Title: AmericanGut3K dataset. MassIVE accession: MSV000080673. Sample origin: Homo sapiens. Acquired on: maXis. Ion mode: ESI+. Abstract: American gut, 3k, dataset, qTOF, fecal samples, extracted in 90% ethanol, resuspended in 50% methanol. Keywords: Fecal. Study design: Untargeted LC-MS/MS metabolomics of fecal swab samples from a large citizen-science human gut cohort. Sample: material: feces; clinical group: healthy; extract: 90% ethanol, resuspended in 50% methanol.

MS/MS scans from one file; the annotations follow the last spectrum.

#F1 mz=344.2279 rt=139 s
strong (>30%): 89.0597 [C4H9O2+ (*CCOCCO)] 133.0860 [C6H13O3+ (*CCOCCOCCO)] 327.2012 [C14H31O8+ (NH3 lost)]
medium (5-30%): 177.1130 221.1394 328.2037 344.2310 [C14H34NO8+ (precursor)]
weak (<5%): 283.1745
#F2 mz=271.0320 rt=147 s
strong (>30%): 156.0114 [C6H6NO2S+ (*S(=O)(=O)c1ccc(N)cc1)] 271.0315 [C9H11N4O2S2+ (precursor)]
medium (5-30%): 92.0496 [C6H6N+ (*c1ccc(N)cc1)] 108.0443 [C6H6NO+] 157.0148
weak (<5%): 116.0272 [C3H6N3S+]
#F3 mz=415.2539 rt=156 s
strong (>30%): 89.0599 [C4H9O2+ (*CCOCCO)] 133.0859 [C6H13O3+ (*CCOCCOCCO)] 177.1124 [C8H17O4+ (*CCOCCOCCOCCO)] 415.2545 [C18H39O10+ (precursor)]
medium (5-30%): 134.0900 221.1382 [C10H21O5+ (*CCOCCOCCOCCOCCO)] 265.1637 [C12H25O6+ (*CCOCCOCCOCCOCCOCCO)] 283.1736 [C12H27O7+ (*OCCOCCOCCOCCOCCOCCO)] 327.2012 [C14H31O8+ (*OCCOCCOCCOCCOCCOCCOCCO)] 371.2261 [C16H35O9+ (C2H4O lost)]
weak (<5%): 87.0448 [C4H7O2+] 131.0714 178.1162
#F4 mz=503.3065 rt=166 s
strong (>30%): 89.0599 [C4H9O2+ (*CCOCCO)] 133.0857 [C6H13O3+ (*CCOCCOCCO)] 177.1126 [C8H17O4+ (*CCOCCOCCOCCO)] 503.3069 [C22H47O12+ (precursor)]
medium (5-30%): 87.0442 [C4H7O2+] 134.0901 221.1382 [C10H21O5+ (*CCOCCOCCOCCOCCO)] 265.1634 [C12H25O6+ (*CCOCCOCCOCCOCCOCCO)] 459.2812 [C20H43O11+ (C2H4O lost)]
weak (<5%): 90.0630 107.0706 [C4H11O3+ (*OCCOCCO)] 131.0704 [C6H11O3+] 175.0972 [C8H15O4+] 178.1135 309.1909 327.2021 [C14H31O8+ (*OCCOCCOCCOCCOCCOCCOCCO)] 353.2166 415.2569
#F5 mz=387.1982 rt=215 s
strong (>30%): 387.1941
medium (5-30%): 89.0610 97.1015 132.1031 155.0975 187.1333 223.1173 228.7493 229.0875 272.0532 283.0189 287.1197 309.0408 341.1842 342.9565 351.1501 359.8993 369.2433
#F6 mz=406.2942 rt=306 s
strong (>30%): 325.2536 [C23H33O+ (CH7NO3 lost)] 371.2580 [C24H35O3+ (H2O + NH3 lost)] 389.2671 [C24H37O4+ (NH3 lost)]
medium (5-30%): 125.1004 147.1180 149.1327 [C11H17+] 189.1613 197.1387 209.1298 209.1527 [C13H21O2+] 211.1497 269.1715 301.1868 326.2604 329.1936 353.2516 372.2624 390.2751 [C24H38O4+•]
#F7 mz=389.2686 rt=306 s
strong (>30%): 325.2522 [C23H33O+ (CH2O2 + H2O lost)] 371.2574 [C24H35O3+ (H2O lost)]
medium (5-30%): 145.1019 [C11H13+] 147.1179 197.1315 [C15H17+] 199.1495 213.1632 [C16H21+] 307.2422 [C23H31+ (CH6O4 lost)] 326.2558 335.2371 [C24H31O+ (3 H2O lost)] 353.2475 [C24H33O2+ (2 H2O lost)] 354.2527 372.2607 389.2644 [C24H37O4+ (precursor)]
weak (<5%): 133.1007 157.0997 159.1171 211.1487 [C16H19+]
#F8 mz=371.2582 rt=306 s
strong (>30%): 147.1173 [C11H15+] 325.2521 [C23H33O+ (CH2O2 lost)] 371.2575 [C24H35O3+ (precursor)]
medium (5-30%): 133.1003 [C10H13+] 145.1016 [C11H13+] 146.1070 185.1327 [C14H17+] 197.1300 199.1476 [C15H19+] 211.1442 215.1784 [C16H23+] 245.1565 267.1719 307.2396 [C23H31+ (CH2O2 + H2O lost)] 326.2557 335.2341 [C24H31O+ (2 H2O lost)] 353.2463 [C24H33O2+ (H2O lost)] 355.2549
#F9 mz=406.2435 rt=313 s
strong (>30%): 149.1328 [C11H17+] 329.1942 [C17H29O6+ (C2H7NO2 lost)]
medium (5-30%): 83.0878 107.0848 [C8H11+] 121.1011 [C9H13+] 150.1411 209.1534 [C13H21O2+] 269.1801 330.1991
weak (<5%): 80.0565 93.0704 159.1146 168.1448 309.2337 389.1509 404.2929
#F10 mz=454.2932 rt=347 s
strong (>30%): 313.2740 [C19H37O3+] 454.2923 [C21H45NO7P+ (precursor)]
medium (5-30%): 216.0639 282.2799 [C18H36NO+] 314.2773 393.2416 [C19H38O6P+ (C2H7NO lost)] 436.2833 [C21H43NO6P+ (H2O lost)]
weak (<5%): 437.2848
#F11 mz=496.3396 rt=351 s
strong (>30%): 184.0733 [C5H15NO4P+] 496.3384 [C24H51NO7P+ (precursor)]
medium (5-30%): 98.9857 104.1073 [C5H14NO+] 105.1115 135.1164 [C10H15+] 155.0095 [C3H8O5P+] 173.0218 185.0739
weak (<5%): 125.0009 126.0039 229.0461 [C6H14O7P+] 258.1079 [C8H21NO6P+] 259.2005 314.2795 478.3279
#F12 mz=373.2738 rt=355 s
strong (>30%): 97.0655 [C6H9O+] 373.2748 [C24H37O3+ (precursor)]
medium (5-30%): 83.0490 [C5H7O+] 95.0849 [C7H11+] 109.0648 [C7H9O+] 121.1004 [C9H13+] 337.2524 [C24H33O+ (2 H2O lost)] 355.2617 [C24H35O2+ (H2O lost)]
weak (<5%): 87.0451 115.0503 123.0823 131.0850 [C10H11+] 133.1045 173.1296 189.1295 258.2455 338.2561 371.2737
#F13 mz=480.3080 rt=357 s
strong (>30%): 339.2901 [C21H39O3+] 480.3096 [C23H47NO7P+ (precursor)]
medium (5-30%): 135.1179 216.0643 308.2945 [C20H38NO+] 340.2928 419.2545 [C21H40O6P+ (C2H7NO lost)] 462.3021 463.2929
weak (<5%): 109.1011 137.0533 160.1223 317.2845 339.1512 339.2170 351.0092 363.3739 443.3499
#F14 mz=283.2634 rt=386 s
strong (>30%): 83.0859 [C6H11+] 85.1011 [C6H13+] 135.1169 [C10H15+] 149.1326 [C11H17+] 247.2425 [C18H31+ (2 H2O lost)] 265.2529 [C18H33O+ (H2O lost)]
medium (5-30%): 81.0706 [C6H9+] 95.0855 [C7H11+] 97.0652 [C6H9O+] 97.1012 [C7H13+] 121.1013 [C9H13+] 125.0965 [C8H13O+] 139.1122 [C9H15O+] 153.1270 [C10H17O+] 163.1487 167.1432 [C11H19O+] 181.1587 [C12H21O+] 283.2637 [C18H35O2+ (precursor)]
#F15 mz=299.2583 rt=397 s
strong (>30%): 141.1280 [C9H17O+] 299.2576 [C18H35O3+ (precursor)]
medium (5-30%): 81.0703 [C6H9+] 83.0854 [C6H11+] 95.0856 [C7H11+] 97.1014 [C7H13+] 109.1017 [C8H13+] 111.1167 [C8H15+] 123.1166 [C9H15+] 125.1324 [C9H17+] 245.2271 [C18H29+ (3 H2O lost)] 253.2526 [C17H33O+ (CH2O2 lost)] 254.2578 263.2361 [C18H31O+ (2 H2O lost)] 281.2474 [C18H33O2+ (H2O lost)]
weak (<5%): 107.0850 [C8H11+] 235.2430 [C17H31+ (CH2O2 + H2O lost)] 282.2530
#F16 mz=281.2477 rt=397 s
strong (>30%): 81.0699 [C6H9+] 83.0860 [C6H11+] 95.0853 [C7H11+] 97.1019 [C7H13+] 123.1170 [C9H15+] 141.1278 [C9H17O+] 245.2266 [C18H29+ (2 H2O lost)] 253.2513 [C17H33O+ (CO lost)]
medium (5-30%): 107.0849 [C8H11+] 108.0887 109.0997 111.1171 [C8H15+] 133.1010 [C10H13+] 139.1115 [C9H15O+] 151.1475 [C11H19+] 246.2259 263.2375 [C18H31O+ (H2O lost)] 281.2462 [C18H33O2+ (precursor)]
#F17 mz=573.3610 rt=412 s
strong (>30%): 573.3619 [C28H54NaO10+ (precursor)]
weak (<5%): 161.1320 [C12H17+] 231.0889 255.2055 255.2359 256.2337 305.1610 319.1362 331.2702 345.1529 [C14H26NaO8+] 363.1627 364.1587 515.3577 516.3539 517.3602 529.3294 553.4470
#F18 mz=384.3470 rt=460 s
strong (>30%): 338.3419 [C22H44NO+ (CH2O2 lost)]
medium (5-30%): 83.0856 [C6H11+] 97.1014 [C7H13+] 111.0840 114.0920 [C6H12NO+] 121.1023 321.3161 [C22H41O+ (CH5NO2 lost)] 339.3458
weak (<5%): 93.0675 97.0661 111.1175 [C8H15+] 125.1309 128.1062 149.1418 268.2722 303.2997 338.0090 382.3280
#F19 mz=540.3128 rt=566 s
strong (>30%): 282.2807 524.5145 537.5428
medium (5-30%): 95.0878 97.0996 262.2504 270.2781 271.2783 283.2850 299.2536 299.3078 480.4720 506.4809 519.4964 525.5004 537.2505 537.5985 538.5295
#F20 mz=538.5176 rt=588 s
strong (>30%): 264.2693 [C18H34N+] 520.5090 [C34H66NO2+ (H2O lost)]
medium (5-30%): 252.2683 [C17H34N+] 265.2717 282.2800 [C18H36NO+] 283.2846 502.4984 [C34H64NO+ (2 H2O lost)] 521.5138

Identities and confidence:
F1 (344.2279): heptaethylene glycol, OCCOCCOCCOCCOCCOCCOCCO; C14H30O8, [M+NH4]+. No standard was run.
Structure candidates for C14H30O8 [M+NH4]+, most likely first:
- heptaethylene glycol, OCCOCCOCCOCCOCCOCCOCCO 0.97
- none of these 0.03
F2 (271.0320): Neutral formula C9H10N4O2S2 ([M+H]+); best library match sulfamethizole, SMILES Cc1nnc(NS(=O)(=O)c2ccc(N)cc2)s1.
F3 (415.2539): Nonaethylene glycol, C18H38O10, [M+H]+, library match (level 2). SMILES O(CCOCCOCCO)CCOCCOCCOCCOCCOCCO
F4 (503.3065): Putatively undecaethylene glycol (C22H46O12, [M+H]+): OCCOCCOCCOCCOCCOCCOCCOCCOCCOCCOCCO
F5 (387.1982): No annotation.
F6 (406.2942): Ion C24H40NO4+, likely [M+NH4]+ of C24H36O4; structure open.
Structure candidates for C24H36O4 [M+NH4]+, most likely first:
- 3,12-Diketocholanic acid, CC(CCC(=O)O)C1CCC2C3CCC4CC(=O)CCC4(C)C3CC(=O)C12C 0.40
- 3,7-Diketocholanic acid, CC(CCC(=O)O)C1CCC2C3C(=O)CC4CC(=O)CCC4(C)C3CCC12C 0.03
- none of these 0.57
F7 (389.2686): Composition C24H37O4+; not identified further. Possibly an in-source product of F6.
F8 (371.2582): Composition C24H35O3+; not identified further. May be an in-source fragment.
F9 (406.2435): Ion C19H36NO8+, likely [M+NH4]+ of C19H32O8; structure open.
F10 (454.2932): Level 3: LPE 16:0 | C21H44NO7P | [M+H]+.
F11 (496.3396): [M+H]+ of LPC 16:0, C24H50NO7P (rule-based lipid annotation). Branching and the place of the chain on the backbone are not determined.
F12 (373.2738): Composition C24H37O3+; not identified further.
Structure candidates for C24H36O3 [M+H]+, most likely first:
- CC(=O)OCC(C)C1CCC2C3CCC4=CC(=O)CCC4(C)C3CCC12C 0.14
- CC1CC2=CC(=O)CCC2(C)C2CCC3(C)C(CCC3C3(C)OCCO3)C12 0.06
- CC(C)(C)C(=O)OC1CCC2C3CCC4=CC(=O)CCC4(C)C3CCC12C 0.04
- COC(=O)CC(C)C1CCC2C3CCC4=CC(=O)CCC4(C)C3CCC12C 0.03
- none of these 0.73
F13 (480.3080): Lipid: LPE 18:1 (C23H46NO7P, [M+H]+).
F14 (283.2634): Composition C18H35O2+; not identified further.
F15 (299.2583): Composition C18H35O3+; not identified further.
F16 (281.2477): Composition C18H33O2+; not identified further. Co-elutes with F15, which gives this ion as a fragment: possibly formed in the source.
F17 (573.3610): Ion C28H54NaO10+, likely [M+Na]+ of C28H54O10; structure open.
Structure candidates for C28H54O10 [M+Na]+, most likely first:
- CCCCCCCCCCCCCC(=O)OCCOCCOCCOCCOCCOCCOCC(=O)O (in silico) 0.22
- none of these 0.78
F18 (384.3470): Ion C23H46NO3+, likely [M+H]+ of C23H45NO3; structure open.
F19 (540.3128): No annotation.
F20 (538.5176): ceramide; Cer 18:1;O2/16:0; C34H67NO3; [M+H]+.
